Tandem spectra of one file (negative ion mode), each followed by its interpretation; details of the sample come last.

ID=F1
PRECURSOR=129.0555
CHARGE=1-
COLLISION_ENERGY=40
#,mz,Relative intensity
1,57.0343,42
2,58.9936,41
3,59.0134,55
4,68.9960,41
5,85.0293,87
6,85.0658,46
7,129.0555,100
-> The ion is C6H9O3-. RT 17.3 min.
Assigned peaks: 57.0343 C3H5O-; 59.0134 C2H3O2-; 85.0293 C4H5O2-; 85.0658 C5H9O-; 129.0555 C6H9O3- (precursor)

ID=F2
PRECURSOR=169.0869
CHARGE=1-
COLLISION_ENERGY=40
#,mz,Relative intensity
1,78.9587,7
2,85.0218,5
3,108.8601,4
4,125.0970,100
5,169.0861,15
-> Ion C9H13O3-, likely [M-H]- of C9H14O3; structure open. RT 17.3 min.
Assigned peaks: 125.0970 C8H13O-; 169.0861 C9H13O3- (precursor)

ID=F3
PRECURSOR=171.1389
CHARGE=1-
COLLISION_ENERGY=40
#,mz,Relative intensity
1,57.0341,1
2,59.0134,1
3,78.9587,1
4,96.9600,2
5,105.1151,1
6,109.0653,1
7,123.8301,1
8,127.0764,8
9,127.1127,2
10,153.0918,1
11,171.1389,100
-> Ion C10H19O2-, likely [M-H]- of C10H20O2; structure open. RT 17.2 min.
Assigned peaks: 57.0341 C3H5O-; 59.0134 C2H3O2-; 109.0653 C7H9O-; 127.0764 C7H11O2-; 127.1127 C8H15O-; 171.1389 C10H19O2- (precursor)

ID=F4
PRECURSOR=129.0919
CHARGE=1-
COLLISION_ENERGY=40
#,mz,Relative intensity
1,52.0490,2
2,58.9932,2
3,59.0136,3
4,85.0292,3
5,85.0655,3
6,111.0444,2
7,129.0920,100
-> Ion C7H13O2-, likely [M-H]- of C7H14O2; structure open. Likely class: Fatty Acyls. RT 17.2 min.
Assigned peaks: 59.0136 C2H3O2-; 85.0292 C4H5O2-; 85.0655 C5H9O-; 129.0920 C7H13O2- (precursor)
Candidates for C7H14O2 [M-H]-, with the chance of each: 3,4-dimethyl valeric acid, CC(C)C(C)CC(=O)O 4%; 2-Ethyl-2-methylbutanoic acid, CCC(C)(CC)C(=O)O 4%; 2,2-Dimethylpentanoic acid, CCCC(C)(C)C(=O)O 4%; something else 88%

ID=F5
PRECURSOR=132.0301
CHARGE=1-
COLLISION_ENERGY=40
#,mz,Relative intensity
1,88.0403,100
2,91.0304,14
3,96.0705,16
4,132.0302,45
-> The ion is C4H6NO4-. RT 17.0 min.
Assigned peaks: 88.0403 C3H6NO2-; 132.0302 C4H6NO4- (precursor)

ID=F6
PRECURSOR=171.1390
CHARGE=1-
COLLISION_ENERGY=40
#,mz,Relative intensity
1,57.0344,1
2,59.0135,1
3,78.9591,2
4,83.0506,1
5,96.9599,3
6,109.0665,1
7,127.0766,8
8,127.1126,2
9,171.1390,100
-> Ion C10H19O2-, likely [M-H]- of C10H20O2; structure open. RT 17.0 min.
Assigned peaks: 57.0344 C3H5O-; 59.0135 C2H3O2-; 83.0506 C5H7O-; 109.0665 C7H9O-; 127.0766 C7H11O2-; 127.1126 C8H15O-; 171.1390 C10H19O2- (precursor)

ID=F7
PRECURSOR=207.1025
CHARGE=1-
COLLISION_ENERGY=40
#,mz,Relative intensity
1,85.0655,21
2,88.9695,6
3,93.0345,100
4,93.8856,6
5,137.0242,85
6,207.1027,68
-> Ion C12H15O3-, likely [M-H]- of C12H16O3; structure open. Likely class: Benzene and substituted derivatives. RT 17.2 min.
Assigned peaks: 85.0655 C5H9O-; 93.0345 C6H5O-; 137.0242 C7H5O3-; 207.1027 C12H15O3- (precursor)
Candidates for C12H16O3 [M-H]-, with the chance of each: Isoamyl salicylate, CC(C)CCOC(=O)c1ccccc1O 35%; Amyl salicylate, CCCCCOC(=O)c1ccccc1O 21%; 2-methylbutyl 2-hydroxybenzoate, CCC(C)COC(=O)c1ccccc1O 4%; something else 40%

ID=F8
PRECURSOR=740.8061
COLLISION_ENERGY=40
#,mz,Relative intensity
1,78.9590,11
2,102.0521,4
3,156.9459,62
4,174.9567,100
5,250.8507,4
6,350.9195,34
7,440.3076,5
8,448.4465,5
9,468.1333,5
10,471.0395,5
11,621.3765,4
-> No annotation. RT 17.1 min.

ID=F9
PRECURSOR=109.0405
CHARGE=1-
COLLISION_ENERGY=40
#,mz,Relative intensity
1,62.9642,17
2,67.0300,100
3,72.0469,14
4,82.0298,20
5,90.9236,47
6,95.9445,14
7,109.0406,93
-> Ion C5H5N2O-, likely [M-H]- of C5H6N2O; structure open. RT 17.1 min.
Assigned peaks: 67.0300 C3H3N2-; 82.0298 C4H4NO-; 109.0406 C5H5N2O- (precursor)
Candidates for C5H6N2O [M-H]-, with the chance of each: 1-Acetylimidazole, CC(=O)n1ccnc1 30%; 1-acetylaziridine-2-carbonitrile, CC(=O)N1CC1C#N 10%; N-[(Z)-2-cyanoethenyl]acetamide, CC(=O)NC=CC#N 7%; N-(1-cyanoethenyl)acetamide, C=C(C#N)NC(C)=O 4%; something else 49%

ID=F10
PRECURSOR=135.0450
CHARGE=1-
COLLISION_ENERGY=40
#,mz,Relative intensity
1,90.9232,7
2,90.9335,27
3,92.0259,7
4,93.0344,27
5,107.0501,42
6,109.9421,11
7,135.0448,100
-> Ion C8H7O2-, likely [M-H]- of C8H8O2; structure open. RT 17.3 min.
Assigned peaks: 92.0259 C6H4O-•; 93.0344 C6H5O-; 107.0501 C7H7O-; 135.0448 C8H7O2- (precursor)
Candidates for C8H8O2 [M-H]-, with the chance of each: Phenylacetic acid, O=C(O)Cc1ccccc1 13%; 2-Hydroxyacetophenone, O=C(CO)c1ccccc1 13%; 2'-Hydroxyacetophenone, CC(=O)c1ccccc1O 6%; 3-Hydroxyacetophenone, CC(=O)c1cccc(O)c1 4%; Methyl benzoate, COC(=O)c1ccccc1 3%; something else 61%

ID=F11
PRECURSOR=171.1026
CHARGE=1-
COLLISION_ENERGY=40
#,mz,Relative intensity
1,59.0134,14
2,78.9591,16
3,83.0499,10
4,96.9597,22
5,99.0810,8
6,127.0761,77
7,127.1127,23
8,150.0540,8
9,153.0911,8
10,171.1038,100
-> The ion is C9H15O3-. RT 17.2 min.
Assigned peaks: 59.0134 C2H3O2-; 83.0499 C5H7O-; 99.0810 C6H11O-; 127.0761 C7H11O2-; 127.1127 C8H15O-; 153.0911 C9H13O2-; 171.1038 C9H15O3- (precursor)

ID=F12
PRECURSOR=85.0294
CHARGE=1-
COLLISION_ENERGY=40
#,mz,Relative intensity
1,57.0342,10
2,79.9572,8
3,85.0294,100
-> Ion C4H5O2-, likely [M-H]- of C4H6O2; structure open. RT 17.1 min.
Assigned peaks: 57.0342 C3H5O-; 85.0294 C4H5O2- (precursor)
Candidates for C4H6O2 [M-H]-, with the chance of each: Methacrylic acid, C=C(C)C(=O)O 8%; Crotonic acid, CC=CC(=O)O 3%; 5-oxabicyclo[2.1.0]pentan-1-ol, OC12CCC1O2 3%; something else 86%

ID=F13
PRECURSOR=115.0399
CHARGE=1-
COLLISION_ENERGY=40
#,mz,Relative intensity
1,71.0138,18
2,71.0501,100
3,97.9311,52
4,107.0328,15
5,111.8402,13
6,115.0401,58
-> Ion C5H7O3-, likely [M-H]- of C5H8O3; structure open. RT 17.2 min.
Assigned peaks: 71.0138 C3H3O2-; 71.0501 C4H7O-; 115.0401 C5H7O3- (precursor)
Candidates for C5H8O3 [M-H]-, with the chance of each: Levulinic acid, CC(=O)CCC(=O)O 37%; 5-oxopentanoate, O=CCCCC(=O)O 7%; 2-Oxopentanoic acid, CCCC(=O)C(=O)O 4%; something else 52%

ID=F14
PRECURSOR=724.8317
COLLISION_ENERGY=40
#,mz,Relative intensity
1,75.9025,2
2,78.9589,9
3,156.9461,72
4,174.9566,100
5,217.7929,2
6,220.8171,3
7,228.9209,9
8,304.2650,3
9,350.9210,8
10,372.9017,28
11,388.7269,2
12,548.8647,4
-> Unassigned. RT 17.2 min.

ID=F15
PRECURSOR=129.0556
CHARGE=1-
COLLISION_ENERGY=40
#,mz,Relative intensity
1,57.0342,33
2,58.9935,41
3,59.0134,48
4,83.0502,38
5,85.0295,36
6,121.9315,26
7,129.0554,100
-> The ion is C6H9O3-. RT 17.1 min.
Assigned peaks: 57.0342 C3H5O-; 59.0134 C2H3O2-; 83.0502 C5H7O-; 85.0295 C4H5O2-; 129.0554 C6H9O3- (precursor)

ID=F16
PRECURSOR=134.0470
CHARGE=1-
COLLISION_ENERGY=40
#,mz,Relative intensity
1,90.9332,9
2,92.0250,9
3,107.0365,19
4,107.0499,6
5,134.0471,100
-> The ion is C5H4N5-. RT 17.2 min.
Assigned peaks: 92.0250 C4H2N3-; 107.0365 C4H3N4-; 134.0471 C5H4N5- (precursor)

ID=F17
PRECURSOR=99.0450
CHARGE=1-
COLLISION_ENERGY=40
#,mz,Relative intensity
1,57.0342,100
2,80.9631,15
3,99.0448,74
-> Ion C5H7O2-, likely [M-H]- of C5H8O2; structure open. RT 17.2 min.
Assigned peaks: 57.0342 C3H5O-; 99.0448 C5H7O2- (precursor)
Candidates for C5H8O2 [M-H]-, with the chance of each: penta-1,4-diene-2,4-diol, C=C(O)CC(=C)O 30%; something else 70%

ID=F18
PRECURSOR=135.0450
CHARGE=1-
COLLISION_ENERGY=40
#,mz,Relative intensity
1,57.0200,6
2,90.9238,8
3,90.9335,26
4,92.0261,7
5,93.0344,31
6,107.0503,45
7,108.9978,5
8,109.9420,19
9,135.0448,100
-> Ion C8H7O2-, likely [M-H]- of C8H8O2; structure open. Likely class: Benzene and substituted derivatives. RT 17.1 min.
Assigned peaks: 92.0261 C6H4O-•; 93.0344 C6H5O-; 107.0503 C7H7O-; 135.0448 C8H7O2- (precursor)
Candidates for C8H8O2 [M-H]-, with the chance of each: Phenylacetic acid, O=C(O)Cc1ccccc1 13%; 2-Hydroxyacetophenone, O=C(CO)c1ccccc1 13%; 2'-Hydroxyacetophenone, CC(=O)c1ccccc1O 6%; 3-Hydroxyacetophenone, CC(=O)c1cccc(O)c1 4%; Methyl benzoate, COC(=O)c1ccccc1 3%; something else 61%

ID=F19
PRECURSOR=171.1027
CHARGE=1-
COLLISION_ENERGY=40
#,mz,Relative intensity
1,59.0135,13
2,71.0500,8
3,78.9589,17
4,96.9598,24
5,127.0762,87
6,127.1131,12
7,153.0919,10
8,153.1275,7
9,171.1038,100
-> The ion is C9H15O3-. RT 17.0 min.
Assigned peaks: 59.0135 C2H3O2-; 71.0500 C4H7O-; 127.0762 C7H11O2-; 127.1131 C8H15O-; 153.0919 C9H13O2-; 171.1038 C9H15O3- (precursor)

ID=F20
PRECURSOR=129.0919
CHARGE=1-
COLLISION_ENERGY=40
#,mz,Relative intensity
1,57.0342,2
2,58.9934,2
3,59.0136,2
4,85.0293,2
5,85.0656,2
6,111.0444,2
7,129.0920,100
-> Ion C7H13O2-, likely [M-H]- of C7H14O2; structure open. Likely class: Fatty Acyls. RT 17.3 min.
Assigned peaks: 57.0342 C3H5O-; 59.0136 C2H3O2-; 85.0293 C4H5O2-; 85.0656 C5H9O-; 129.0920 C7H13O2- (precursor)

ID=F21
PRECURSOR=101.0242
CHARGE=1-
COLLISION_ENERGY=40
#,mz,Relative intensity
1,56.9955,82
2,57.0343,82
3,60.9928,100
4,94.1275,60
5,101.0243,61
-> The ion is C4H5O3-. RT 17.2 min.
Assigned peaks: 57.0343 C3H5O-; 60.9928 CHO3-; 101.0243 C4H5O3- (precursor)

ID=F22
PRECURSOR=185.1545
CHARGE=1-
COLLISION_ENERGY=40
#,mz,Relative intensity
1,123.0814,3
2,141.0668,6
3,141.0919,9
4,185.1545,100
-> Ion C11H21O2-, likely [M-H]- of C11H22O2; structure open. Likely class: Fatty Acyls. RT 17.3 min.
Assigned peaks: 123.0814 C8H11O-; 141.0919 C8H13O2-; 185.1545 C11H21O2- (precursor)

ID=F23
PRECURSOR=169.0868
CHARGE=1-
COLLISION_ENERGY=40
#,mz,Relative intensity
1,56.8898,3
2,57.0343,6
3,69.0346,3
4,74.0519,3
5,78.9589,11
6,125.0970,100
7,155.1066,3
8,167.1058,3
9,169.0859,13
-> Ion C9H13O3-, likely [M-H]- of C9H14O3; structure open. RT 17.2 min.
Assigned peaks: 57.0343 C3H5O-; 125.0970 C8H13O-; 169.0859 C9H13O3- (precursor)

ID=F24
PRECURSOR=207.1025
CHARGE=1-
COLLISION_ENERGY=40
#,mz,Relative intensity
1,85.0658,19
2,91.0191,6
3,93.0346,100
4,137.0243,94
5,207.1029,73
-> Ion C12H15O3-, likely [M-H]- of C12H16O3; structure open. Likely class: Benzene and substituted derivatives. RT 17.0 min.
Assigned peaks: 85.0658 C5H9O-; 93.0346 C6H5O-; 137.0243 C7H5O3-; 207.1029 C12H15O3- (precursor)
Candidates for C12H16O3 [M-H]-, with the chance of each: Isoamyl salicylate, CC(C)CCOC(=O)c1ccccc1O 36%; Amyl salicylate, CCCCCOC(=O)c1ccccc1O 21%; 2-methylbutyl 2-hydroxybenzoate, CCC(C)COC(=O)c1ccccc1O 4%; something else 39%

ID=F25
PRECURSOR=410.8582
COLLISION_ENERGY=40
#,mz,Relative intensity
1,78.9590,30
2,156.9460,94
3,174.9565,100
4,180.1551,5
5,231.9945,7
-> No confident match or formula. RT 17.1 min.

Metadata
Acquired on: Thermo Q Exactive HF-X Orbitrap
Method: data-dependent MS/MS, negative mode
Run type: pooled QC
Sample: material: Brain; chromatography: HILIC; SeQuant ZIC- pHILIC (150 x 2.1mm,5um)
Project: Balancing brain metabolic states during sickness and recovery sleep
